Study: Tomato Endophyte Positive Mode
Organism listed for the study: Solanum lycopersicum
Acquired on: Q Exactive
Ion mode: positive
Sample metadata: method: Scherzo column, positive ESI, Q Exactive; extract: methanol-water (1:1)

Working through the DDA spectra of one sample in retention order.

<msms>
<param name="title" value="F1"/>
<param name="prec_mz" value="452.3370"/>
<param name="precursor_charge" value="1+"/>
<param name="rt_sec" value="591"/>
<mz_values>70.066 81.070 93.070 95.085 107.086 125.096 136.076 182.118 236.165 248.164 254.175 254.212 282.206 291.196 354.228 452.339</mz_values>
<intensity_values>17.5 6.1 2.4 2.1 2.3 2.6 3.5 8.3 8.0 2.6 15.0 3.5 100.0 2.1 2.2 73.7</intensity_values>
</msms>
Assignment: Ion formula probably C26H46NO5+.
Peak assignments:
  452.339: C26H46NO5+ (precursor)
  282.206: C16H28NO3+
  254.175: C14H24NO3+
  236.165: C14H22NO2+
  182.118: C10H16NO2+
  81.070: C6H9+
  70.066: C4H8N+

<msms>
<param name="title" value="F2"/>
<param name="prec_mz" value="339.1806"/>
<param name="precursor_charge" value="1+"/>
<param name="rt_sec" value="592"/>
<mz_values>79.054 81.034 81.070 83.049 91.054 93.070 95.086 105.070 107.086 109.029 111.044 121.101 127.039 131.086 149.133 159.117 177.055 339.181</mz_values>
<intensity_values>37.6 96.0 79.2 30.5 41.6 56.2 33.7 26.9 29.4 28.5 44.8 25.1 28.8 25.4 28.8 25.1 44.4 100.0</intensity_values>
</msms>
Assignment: The ion is C18H27O6+.
Peak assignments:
  339.181: C18H27O6+ (precursor)
  177.055: C10H9O3+
  159.117: C12H15+
  149.133: C11H17+
  131.086: C10H11+
  127.039: C6H7O3+
  111.044: C6H7O2+
  109.029: C6H5O2+
  107.086: C8H11+
  105.070: C8H9+
  95.086: C7H11+
  93.070: C7H9+
  91.054: C7H7+
  83.049: C5H7O+
  81.070: C6H9+
  81.034: C5H5O+
  79.054: C6H7+

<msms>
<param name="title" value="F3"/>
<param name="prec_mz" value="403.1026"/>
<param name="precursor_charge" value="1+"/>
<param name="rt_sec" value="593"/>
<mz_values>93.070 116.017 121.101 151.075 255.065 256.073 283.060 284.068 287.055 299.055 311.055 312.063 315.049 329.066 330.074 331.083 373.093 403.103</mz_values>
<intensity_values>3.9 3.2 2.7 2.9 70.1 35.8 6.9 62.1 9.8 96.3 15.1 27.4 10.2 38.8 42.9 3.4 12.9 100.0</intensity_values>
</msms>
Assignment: Likely formula C20H18O9 ([M+H]+, ion C20H19O9+).
Peak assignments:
  403.103: C20H19O9+ (precursor)
  373.093: C19H17O8+
  330.074: C17H14O7+•
  329.066: C17H13O7+
  315.049: C16H11O7+
  312.063: C17H12O6+•
  311.055: C17H11O6+
  299.055: C16H11O6+
  287.055: C15H11O6+
  284.068: C16H12O5+•
  283.060: C16H11O5+
  256.073: C15H12O4+•
  255.065: C15H11O4+
  93.070: C7H9+
